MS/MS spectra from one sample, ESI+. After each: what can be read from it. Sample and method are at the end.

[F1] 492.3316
strong (>30%): 492.3302 [C28H46NO6+ precursor]
medium (5-30%): 236.1484 [C10H22NO5+]
weak (<5%): 475.3230 474.3213 237.1515 145.1049 144.1013 [C7H14NO2+] 100.1115 [C6H14N+]
Call: lyso-DGTS or lyso-DGTA betaine lipid; LDGTS 18:5; C28H45NO6; [M+H]+. Elutes at 8.4 min.

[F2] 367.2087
strong (>30%): 367.2079 [C18H32NaO6+ precursor] 211.0934 [C9H16NaO4+]
medium (5-30%): 212.0966
weak (<5%): 197.1143
Call: The ion is C18H32NaO6+. Elutes at 8.7 min.

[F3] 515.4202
strong (>30%): 471.4291 [C31H55N2O+ (loss of CO2)] 403.3667 [C26H47N2O+] 131.1173 [C6H15N2O+]
medium (5-30%): 335.3044 [C21H39N2O+] 318.2778 [C21H36NO+] 199.1798 [C11H23N2O+] 143.1172 [C7H15N2O+] 114.0908 [C6H12NO+] 104.1050
weak (<5%): 401.3500 [C26H45N2O+]
Call: Ion C32H55N2O3+, likely [M+H]+ of C32H54N2O3; structure open. Class: Prenol lipids. Elutes at 8.9 min.

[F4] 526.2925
strong (>30%): 385.2721 [C25H37O3+]
medium (5-30%): 354.2794 145.1003 [C11H13+] 133.1004 [C10H13+] 131.0850 [C10H11+] 119.0847 [C9H11+] 107.0852 [C8H11+] 95.0851 [C7H11+] 93.0695 [C7H9+] 62.0597 [C2H8NO+]
Call: The ion is C27H45NO7P+. Class: Glycerophospholipids. Elutes at 9.0 min.

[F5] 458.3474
strong (>30%): 315.1787 [C16H27O6+] 209.1167 [C12H17O3+] 165.0903 [C10H13O2+] 133.0852 121.0642 [C8H9O+] 117.0536 [C5H9O3+] 89.0592
medium (5-30%): 291.2310 275.0869 177.1115
Call: The ion is C25H48NO6+. Class: Benzene and substituted derivatives. Elutes at 10.0 min.

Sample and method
Source given for the study: environmental samples
MS platform: LTQ Orbitrap Elite
Material: seawater or river water
Method: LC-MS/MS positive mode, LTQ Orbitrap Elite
Latitude and longitude as deposited: 32.63 N, 117.14 W
Extract: PPL solid-phase extraction
Setting: surf zone
Title: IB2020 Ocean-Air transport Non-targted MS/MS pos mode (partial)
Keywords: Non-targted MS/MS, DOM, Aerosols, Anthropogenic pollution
